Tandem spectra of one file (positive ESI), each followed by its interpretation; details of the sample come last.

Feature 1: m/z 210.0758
69.033=4 "C4H5O+"
81.033=9 "C5H5O+"
97.028=5 "C5H5O2+"
105.033=4 "C7H5O+"
125.023=5 "C6H5O3+ loss of C4H7NO"
149.059=12 "C9H9O2+ loss of CH3NO2"
164.070=100 "C9H10NO2+ loss of CH2O2"
165.074=6
210.076=50 "C10H12NO4+ (precursor)"
Call: Likely formula C10H11NO4 ([M+H]+, ion C10H12NO4+). Estimated probability 0.96. Retention 84 s.

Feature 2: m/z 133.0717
61.040=100
69.033=5
69.070=6
70.065=5
72.044=4
72.937=5
74.024=5 "C2H4NO2+ loss of CH5N3"
86.096=68
87.044=5
87.100=10
88.076=14
105.070=5
106.086=14
116.070=9
Call: Likely formula C3H8N4O2 ([M+H]+, ion C3H9N4O2+). Estimated probability 0.97. Retention 89 s.
Ranked candidates for C3H8N4O2 [M+H]+: 0.17 methylenediurea, NC(=O)NCNC(N)=O; 0.06 N-methyl-N-[[methyl(nitroso)amino]methyl]nitrous amide, CN(CN(C)N=O)N=O; 0.77 none of these

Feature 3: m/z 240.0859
59.049=22 "C3H7O+"
69.033=6 "C4H5O+"
81.033=64 "C5H5O+"
85.028=8 "C4H5O2+"
91.054=6 "C7H7+"
95.049=6 "C6H7O+"
97.028=6 "C5H5O2+"
103.075=9 "C5H11O2+"
105.033=100 "C7H5O+"
109.028=36 "C6H5O2+"
127.039=7 "C6H7O3+"
137.032=6
149.023=6 "C8H5O3+ loss of C3H9NO2"
149.059=8 "C9H9O2+ loss of C2H5NO3"
163.075=63 "C10H11O2+ loss of CH3NO3"
164.078=6
176.070=58 "C10H10NO2+ loss of CH2O2 + H2O"
177.055=7 "C10H9O3+ loss of CH5NO2"
194.081=32 "C10H12NO3+ loss of CH2O2"
222.076=11 "C11H12NO4+ loss of H2O"
240.086=25 "C11H14NO5+ (precursor)"
Call: Likely formula C11H13NO5 ([M+H]+, ion C11H14NO5+). Estimated probability 0.92. Retention 82 s.
Ranked candidates for C11H13NO5 [M+H]+: 0.10 2-[(2,3-dihydroxybenzoyl)amino]butanoic acid, CCC(NC(=O)c1cccc(O)c1O)C(=O)O; 0.05 2-[(2,5-dihydroxybenzoyl)amino]butanoic acid, CCC(NC(=O)c1cc(O)ccc1O)C(=O)O; 0.04 4-[(2,3-dihydroxybenzoyl)amino]butanoic acid, O=C(O)CCCNC(=O)c1cccc(O)c1O; 0.81 none of these

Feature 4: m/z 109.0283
53.039=14 "C4H5+ loss of C2O2"
67.054=5
72.937=11
77.999=6
81.033=100 "C5H5O+ loss of CO"
82.037=6
87.004=6
Call: Ion formula C6H5O2+; adduct and structure open. May be an in-source fragment. Estimated probability 1.00. Retention 73 s.

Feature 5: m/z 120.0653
56.050=41 "C3H6N+ loss of CH2O2 + H2O"
74.060=100 "C3H8NO+ loss of CH2O2"
84.044=4 "C4H6NO+ loss of 2 H2O"
91.054=19
93.045=13
93.070=6
102.055=20 "C4H8NO2+ loss of H2O"
120.065=7 "C4H10NO3+ (precursor)"
Call: Likely formula C4H9NO3 ([M+H]+, ion C4H10NO3+). Class: Carboxylic acids and derivatives. Estimated probability 0.98. Retention 76 s.
Ranked candidates for C4H9NO3 [M+H]+: 0.16 threonine, CC(O)C(N)C(=O)O; 0.84 none of these

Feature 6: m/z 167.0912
57.034=38 "C3H5O+"
59.049=34 "C3H7O+"
67.054=68 "C5H7+"
69.034=52 "C4H5O+ loss of C2H10O4"
71.049=32 "C4H7O+ loss of C2H8O4"
73.065=48 "C4H9O+ loss of C2H6O4"
74.024=17
75.044=39 "C3H7O2+ loss of C3H8O3"
81.033=41 "C5H5O+ loss of CH10O4"
83.049=100 "C5H7O+ loss of CH8O4"
84.959=55
85.065=18 "C5H9O+ loss of CH6O4"
87.044=18 "C4H7O2+ loss of C2H8O3"
89.060=49 "C4H9O2+ loss of C2H6O3"
93.070=30
95.049=35 "C6H7O+ loss of H8O4"
98.975=15
105.033=30
107.085=32
111.020=47
113.060=51 "C6H9O2+ loss of 3 H2O"
113.963=16
126.026=48
131.070=51 "C6H11O3+ loss of 2 H2O"
135.031=38
149.023=85
149.044=69
149.096=15
Call: Likely formula C6H14O5 ([M+H]+, ion C6H15O5+). Estimated probability 0.96. Retention 80 s.
Ranked candidates for C6H14O5 [M+H]+: 0.17 Fucitol, CC(O)C(O)C(O)C(O)CO; 0.83 none of these

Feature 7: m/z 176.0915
69.033=6 "C4H5O+"
70.065=24
71.049=5 "C4H7O+"
81.033=100 "C5H5O+ loss of C2H9NO3"
85.028=17 "C4H5O2+ loss of C3H9NO2"
94.065=7
99.044=5 "C5H7O2+ loss of C2H7NO2"
109.028=18 "C6H5O2+ loss of CH9NO2"
112.075=8
113.071=20
114.055=6
115.086=12
116.070=5
130.086=9
140.070=6
141.055=4 "C7H9O3+ loss of H2O + NH3"
149.023=56
158.081=12 "C7H12NO3+ loss of H2O"
159.076=44
176.091=23 "C7H14NO4+ (precursor)"
Call: Ion formula C7H14NO4+; adduct and structure open. Another ion of the same compound would help confirm this. Estimated probability 0.94. Retention 76 s.

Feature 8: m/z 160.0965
55.054=4 "C4H7+"
69.033=10 "C4H5O+ loss of C3H9NO2"
70.065=7 "C4H8N+ loss of C3H6O3"
71.049=10 "C4H7O+ loss of C3H7NO2"
75.026=15
81.033=100 "C5H5O+ loss of C2H9NO2"
82.037=14
85.028=10 "C4H5O2+ loss of C3H9NO"
92.052=12
96.081=28 "C6H10N+ loss of CH2O2 + H2O"
97.969=6
99.044=7 "C5H7O2+ loss of C2H7NO"
109.028=21
110.032=5
113.963=18
114.091=23 "C6H12NO+ loss of CH2O2"
115.039=6 "C5H7O3+ loss of C2H7N"
118.032=22
127.039=7
133.065=9
142.086=25 "C7H12NO2+ loss of H2O"
142.122=5
160.097=80 "C7H14NO3+ (precursor)"
Call: Ion formula C7H14NO3+; adduct and structure open. Estimated probability 0.99. Retention 81 s.

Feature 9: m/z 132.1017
61.040=88
69.033=5 "C4H5O+ loss of C2H9NO"
69.070=10 "C5H9+ loss of CH5NO2"
72.937=9
75.026=6
86.096=100 "C5H12N+ loss of CH2O2"
87.099=4
113.964=7
132.102=13 "C6H14NO2+ (precursor)"
Call: Likely formula C6H13NO2 ([M+H]+, ion C6H14NO2+). Class: Carboxylic acids and derivatives. Estimated probability 0.92. Retention 86 s.
Ranked candidates for C6H13NO2 [M+H]+: 0.23 Leucine, CC(C)CC(N)C(=O)O; 0.11 Isoleucine, CCC(C)C(N)C(=O)O; 0.03 Norleucine, CCCCC(N)C(=O)O; 0.63 none of these

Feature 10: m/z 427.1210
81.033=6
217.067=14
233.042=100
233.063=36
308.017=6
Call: No confident match or formula. Retention 80 s.

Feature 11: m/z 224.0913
81.033=7 "C5H5O+"
149.023=100 "C8H5O3+ loss of C3H9NO"
150.027=14
152.070=4 "C8H10NO2+ loss of C3H4O2"
161.059=13 "C10H9O2+ loss of CH5NO2"
177.054=8 "C10H9O3+ loss of CH5NO"
178.086=70 "C10H12NO2+ loss of CH2O2"
179.090=5
180.102=15 "C10H14NO2+ loss of CO2"
224.091=52 "C11H14NO4+ (precursor)"
Call: Likely formula C11H13NO4 ([M+H]+, ion C11H14NO4+). Estimated probability 0.80. Retention 87 s.

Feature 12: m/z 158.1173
69.033=12 "C4H5O+ loss of C4H11NO"
71.049=9 "C4H7O+ loss of C4H9NO"
81.033=100 "C5H5O+ loss of C3H11NO"
85.028=10 "C4H5O2+ loss of C4H11N"
99.044=7 "C5H7O2+ loss of C3H9N"
109.028=24
111.044=4
113.059=5 "C6H9O2+ loss of C2H7N"
115.039=5
127.039=8
158.117=64 "C8H16NO2+ (precursor)"
Call: Ion formula C8H16NO2+; adduct and structure open. Estimated probability 0.99. Retention 82 s.

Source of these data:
Listed for the study as a whole: Aspergillaceae sp., Meruliaceae sp.
Instrument: Q Exactive Plus
Extract: 50/50 methanol/water
Material: unwetted wood shavings
Project: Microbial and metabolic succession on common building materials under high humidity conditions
